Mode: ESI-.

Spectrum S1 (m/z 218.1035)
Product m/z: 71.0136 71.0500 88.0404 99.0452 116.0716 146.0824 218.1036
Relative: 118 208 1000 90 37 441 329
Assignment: Level 2: pantothenic acid | C9H17NO5 | [M-H]- | CC(C)(CO)C(O)C(=O)NCCC(=O)O. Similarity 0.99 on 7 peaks.
Peaks: 71.0136 C3H3O2- loss of C6H13NO3; 71.0500 C4H7O- (piece *C(C)(C)CO); 88.0404 C3H6NO2- loss of C6H10O3; 99.0452 C5H7O2- loss of C4H9NO3; 116.0716 C5H10NO2- loss of C4H6O3; 146.0824 C6H12NO3- (piece *NC(=O)C(O)C(C)(C)CO); 218.1036 C9H16NO5- (precursor)

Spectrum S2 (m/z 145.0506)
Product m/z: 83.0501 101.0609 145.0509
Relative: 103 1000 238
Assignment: Composition C6H9O4-; not identified further. Likely class: Fatty Acyls.
Peaks: 83.0501 C5H7O- loss of CH2O3; 101.0609 C5H9O2- loss of CO2; 145.0509 C6H9O4- (precursor)

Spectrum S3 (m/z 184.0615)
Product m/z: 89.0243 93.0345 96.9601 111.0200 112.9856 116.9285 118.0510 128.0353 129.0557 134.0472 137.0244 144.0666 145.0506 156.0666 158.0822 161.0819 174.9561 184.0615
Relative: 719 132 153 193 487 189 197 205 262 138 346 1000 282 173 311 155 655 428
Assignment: C8H10NO4-; most likely C8H11NO4 as [M-H]-. No structure assigned.
Candidates for C8H11NO4 [M-H]-, with the chance of each: Eglumegad, NC1(C(=O)O)CCC2C(C(=O)O)C21, p=13%; none of these, p=87%
Peaks: 89.0243 C3H5O3- loss of C5H5NO; 93.0345 C6H5O- loss of C2H5NO3; 118.0510 C4H8NO3- loss of C4H2O; 128.0353 C5H6NO3- loss of C3H4O; 129.0557 C6H9O3- loss of C2HNO; 137.0244 C7H5O3- loss of CH5NO; 145.0506 C6H9O4- loss of C2HN; 156.0666 C7H10NO3- loss of CO; 184.0615 C8H10NO4- (precursor)

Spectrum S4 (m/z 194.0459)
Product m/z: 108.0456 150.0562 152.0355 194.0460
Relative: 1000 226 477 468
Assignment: C9H8NO4-; most likely C9H9NO4 as [M-H]-. No structure assigned.
Candidates for C9H9NO4 [M-H]-, with the chance of each: 4-acetamido-3-hydroxybenzoic acid, CC(=O)Nc1ccc(C(=O)O)cc1O, p=10%; 3-Acetamido-4-hydroxybenzoic acid, CC(=O)Nc1cc(C(=O)O)ccc1O, p=4%; none of these, p=86%
Peaks: 108.0456 C6H6NO- loss of C3H2O3; 150.0562 C8H8NO2- loss of CO2; 152.0355 C7H6NO3- loss of C2H2O; 194.0460 C9H8NO4- (precursor)

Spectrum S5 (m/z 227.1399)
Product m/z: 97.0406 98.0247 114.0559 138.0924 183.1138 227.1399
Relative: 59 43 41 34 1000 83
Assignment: C11H19N2O3-; most likely C11H20N2O3 as [M-H]-. No structure assigned.
Peaks: 97.0406 C4H5N2O- loss of C7H14O2; 98.0247 C4H4NO2- loss of C7H15NO; 114.0559 C5H8NO2- loss of C6H11NO; 183.1138 C9H15N2O2- loss of C2H4O; 227.1399 C11H19N2O3- (precursor)

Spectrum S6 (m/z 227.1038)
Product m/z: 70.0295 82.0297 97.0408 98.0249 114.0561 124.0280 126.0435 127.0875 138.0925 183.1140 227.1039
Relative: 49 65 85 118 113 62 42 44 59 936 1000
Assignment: C10H15N2O4-; most likely C10H16N2O4 as [M-H]-. No structure assigned. Likely class: Carboxylic acids and derivatives.
Candidates for C10H16N2O4 [M-H]-, with the chance of each: CC(C)CC1NC(=O)C(CC(=O)O)NC1=O, p=14%; 2-(5-butan-2-yl-3,6-dioxopiperazin-2-yl)acetic acid, CCC(C)C1NC(=O)C(CC(=O)O)NC1=O (in silico), p=8%; none of these, p=78%
Peaks: 70.0295 C3H4NO- loss of C7H11NO3; 82.0297 C4H4NO- loss of C6H11NO3; 97.0408 C4H5N2O- loss of C6H10O3; 98.0249 C4H4NO2- loss of C6H11NO2; 114.0561 C5H8NO2- loss of C5H7NO2; 127.0875 C6H11N2O- loss of C4H4O3; 138.0925 C8H12NO- loss of C2H3NO3; 183.1140 C9H15N2O2- loss of CO2; 227.1039 C10H15N2O4- (precursor)

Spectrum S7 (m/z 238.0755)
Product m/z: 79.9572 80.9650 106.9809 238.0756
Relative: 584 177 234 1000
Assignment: C8H16NO5S-; most likely C8H17NO5S as [M-H]-. No structure assigned.
Candidates for C8H17NO5S [M-H]-, with the chance of each: CC(O)CCCC(=O)NCCS(=O)(=O)O (in silico), p=7%; 2-(6-hydroxyhexanoylamino)ethanesulfonic acid, O=C(CCCCCO)NCCS(=O)(=O)O (in silico), p=3%; none of these, p=90%
Peaks: 80.9650 HO3S- loss of C8H15NO2; 106.9809 C2H3O3S- loss of C6H13NO2; 238.0756 C8H16NO5S- (precursor)

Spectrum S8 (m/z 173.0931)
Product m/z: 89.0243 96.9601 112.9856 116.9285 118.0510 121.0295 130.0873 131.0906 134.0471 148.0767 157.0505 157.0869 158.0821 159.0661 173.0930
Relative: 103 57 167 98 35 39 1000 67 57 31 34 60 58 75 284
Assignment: C7H13N2O3-; most likely C7H14N2O3 as [M-H]-. No structure assigned.
Candidates for C7H14N2O3 [M-H]-, with the chance of each: 2-(carbamoylamino)-3-methylpentanoic acid, CCC(C)C(NC(N)=O)C(=O)O, p=16%; 5-(carbamoylamino)-2-methylpentanoic acid, CC(CCCNC(N)=O)C(=O)O, p=7%; CC(C)CC(NC(N)=O)C(=O)O, p=5%; none of these, p=72%
Peaks: 89.0243 C3H5O3- loss of C4H8N2; 130.0873 C6H12NO2- loss of HNCO; 173.0930 C7H13N2O3- (precursor)

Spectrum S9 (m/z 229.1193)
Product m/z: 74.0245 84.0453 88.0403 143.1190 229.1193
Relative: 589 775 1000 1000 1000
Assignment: C10H17N2O4-; most likely C10H18N2O4 as [M-H]-. No structure assigned. Likely class: Carboxylic acids and derivatives.
Candidates for C10H18N2O4 [M-H]-, with the chance of each: 2-[[(2S)-2-acetamido-4-methylpentanoyl]amino]acetic acid, CC(=O)NC(CC(C)C)C(=O)NCC(=O)O, p=12%; none of these, p=88%
Peaks: 74.0245 C2H4NO2- loss of C8H13NO2; 84.0453 C4H6NO- loss of C6H11NO3; 88.0403 C3H6NO2- loss of C7H11NO2; 143.1190 C7H15N2O- loss of C3H2O3; 229.1193 C10H17N2O4- (precursor)

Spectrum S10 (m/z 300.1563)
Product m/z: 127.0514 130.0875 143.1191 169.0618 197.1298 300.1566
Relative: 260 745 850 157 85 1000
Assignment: C13H22N3O5-; most likely C13H23N3O5 as [M-H]-. No structure assigned.
Candidates for C13H23N3O5 [M-H]-, with the chance of each: CC(=O)NC(CCC(N)=O)C(=O)NC(CC(C)C)C(=O)O (in silico), p=7%; CCC(C)C(NC(=O)C(CCC(N)=O)NC(C)=O)C(=O)O (in silico), p=4%; none of these, p=89%
Peaks: 127.0514 C5H7N2O2- loss of C8H15NO3; 130.0875 C6H12NO2- loss of C7H10N2O3; 143.1191 C7H15N2O- loss of C6H7NO4; 169.0618 C7H9N2O3- loss of C6H13NO2; 197.1298 C10H17N2O2- loss of C3H5NO3; 300.1566 C13H22N3O5- (precursor)

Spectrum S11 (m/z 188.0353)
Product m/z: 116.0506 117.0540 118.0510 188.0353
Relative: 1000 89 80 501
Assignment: C10H6NO3-; most likely C10H7NO3 as [M-H]-. No structure assigned.
Candidates for C10H7NO3 [M-H]-, with the chance of each: 3-Indoleglyoxylic acid, O=C(O)C(=O)c1c[nH]c2ccccc12, p=16%; O=C(O)c1cc2ccccc2[nH]c1=O, p=5%; none of these, p=79%
Peaks: 116.0506 C8H6N- loss of C2O3; 188.0353 C10H6NO3- (precursor)

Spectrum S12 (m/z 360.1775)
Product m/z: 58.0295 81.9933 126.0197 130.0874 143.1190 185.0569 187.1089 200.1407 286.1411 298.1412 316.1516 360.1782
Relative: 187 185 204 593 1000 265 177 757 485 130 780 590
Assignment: Composition C15H26N3O7-; not identified further.
Peaks: 58.0295 C2H4NO-; 81.9933 C3NO2-; 126.0197 C5H4NO3-; 130.0874 C6H12NO2-; 143.1190 C7H15N2O-; 185.0569 C7H9N2O4- loss of C8H17NO3; 187.1089 C8H15N2O3- loss of C7H11NO4; 200.1407 C9H18N3O2- loss of C6H8O5; 286.1411 C12H20N3O5- loss of C3H6O2; 298.1412 C13H20N3O5- loss of C2H6O2; 316.1516 C13H22N3O6- loss of C2H4O; 360.1782 C15H26N3O7- (precursor)

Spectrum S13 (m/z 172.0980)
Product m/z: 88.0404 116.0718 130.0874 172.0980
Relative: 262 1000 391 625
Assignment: C8H14NO3-; most likely C8H15NO3 as [M-H]-. No structure assigned.
Candidates for C8H15NO3 [M-H]-, with the chance of each: 3-methyl-2-(propanoylamino)butanoic acid, CCC(=O)NC(C(=O)O)C(C)C, p=14%; none of these, p=86%
Peaks: 88.0404 C3H6NO2- loss of C5H8O; 116.0718 C5H10NO2- loss of C3H4O; 130.0874 C6H12NO2- loss of C2H2O; 172.0980 C8H14NO3- (precursor)

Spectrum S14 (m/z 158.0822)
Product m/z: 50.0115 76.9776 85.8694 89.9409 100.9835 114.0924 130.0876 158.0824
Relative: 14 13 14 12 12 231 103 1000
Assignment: Composition C7H12NO3-; not identified further.
Peaks: 114.0924 C6H12NO- loss of CO2; 130.0876 C6H12NO2- loss of CO; 158.0824 C7H12NO3- (precursor)

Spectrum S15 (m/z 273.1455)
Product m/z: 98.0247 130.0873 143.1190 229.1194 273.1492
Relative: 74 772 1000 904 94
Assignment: C12H21N2O5-; most likely C12H22N2O5 as [M-H]-. No structure assigned.
Candidates for C12H22N2O5 [M-H]-, with the chance of each: CCC(C)C(NC(=O)C(NC(C)=O)C(C)O)C(=O)O (in silico), p=7%; CC(=O)NC(C(=O)NC(CC(C)C)C(=O)O)C(C)O (in silico), p=3%; none of these, p=90%
Peaks: 98.0247 C4H4NO2- loss of C8H17NO3; 130.0873 C6H12NO2- loss of C6H9NO3; 143.1190 C7H15N2O- loss of C5H6O4; 229.1194 C10H17N2O4- loss of C2H4O

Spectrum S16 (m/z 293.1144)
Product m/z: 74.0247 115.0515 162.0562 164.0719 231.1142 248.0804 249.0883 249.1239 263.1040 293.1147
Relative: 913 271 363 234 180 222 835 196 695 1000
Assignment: C14H17N2O5-; most likely C14H18N2O5 as [M-H]-. No structure assigned.
Peaks: 74.0247 C2H4NO2-; 115.0515 C4H7N2O2- loss of C10H10O3; 162.0562 C9H8NO2- loss of C5H9NO3; 164.0719 C9H10NO2- loss of C5H7NO3; 231.1142 C13H15N2O2- loss of CH2O3; 248.0804 C12H12N2O4-•; 249.0883 C12H13N2O4- loss of C2H4O; 249.1239 C13H17N2O3- loss of CO2; 263.1040 C13H15N2O4- loss of CH2O; 293.1147 C14H17N2O5- (precursor)

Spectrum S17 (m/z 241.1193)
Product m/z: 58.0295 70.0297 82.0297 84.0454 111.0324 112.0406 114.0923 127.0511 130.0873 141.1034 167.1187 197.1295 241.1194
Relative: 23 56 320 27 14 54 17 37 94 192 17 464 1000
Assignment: Composition C11H17N2O4-; not identified further.
Peaks: 58.0295 C2H4NO- loss of C9H13NO3; 70.0297 C3H4NO- loss of C8H13NO3; 82.0297 C4H4NO- loss of C7H13NO3; 84.0454 C4H6NO- loss of C7H11NO3; 112.0406 C5H6NO2- loss of C6H11NO2; 127.0511 C5H7N2O2- loss of C6H10O2; 130.0873 C6H12NO2- loss of C5H5NO2; 141.1034 C7H13N2O- loss of C4H4O3; 197.1295 C10H17N2O2- loss of CO2; 241.1194 C11H17N2O4- (precursor)

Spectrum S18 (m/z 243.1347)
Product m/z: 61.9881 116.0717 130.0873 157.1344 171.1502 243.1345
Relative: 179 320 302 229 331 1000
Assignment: Composition C11H19N2O4-; not identified further.
Peaks: 116.0717 C5H10NO2- loss of C6H9NO2; 130.0873 C6H12NO2- loss of C5H7NO2; 157.1344 C8H17N2O- loss of C3H2O3; 171.1502 C9H19N2O- loss of C2O3; 243.1345 C11H19N2O4- (precursor)

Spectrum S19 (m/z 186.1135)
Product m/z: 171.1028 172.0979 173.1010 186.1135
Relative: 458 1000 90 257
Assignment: C9H16NO3-; most likely C9H17NO3 as [M-H]-. No structure assigned.
Peaks: 172.0979 C8H14NO3- loss of CH2; 186.1135 C9H16NO3- (precursor)

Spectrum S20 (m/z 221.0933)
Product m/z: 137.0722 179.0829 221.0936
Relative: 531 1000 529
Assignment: C11H13N2O3-; most likely C11H14N2O3 as [M-H]-. No structure assigned.
Candidates for C11H14N2O3 [M-H]-, with the chance of each: CC(=O)Nc1cc(C)nc(C)c1OC(C)=O, p=9%; CC(=O)Nc1cc(C)cc(NC(C)=O)c1O (in silico), p=3%; CC(=O)Nc1cc(O)c(C)c(NC(C)=O)c1 (in silico), p=3%; none of these, p=85%
Peaks: 137.0722 C7H9N2O- loss of C4H4O2; 179.0829 C9H11N2O2- loss of C2H2O; 221.0936 C11H13N2O3- (precursor)
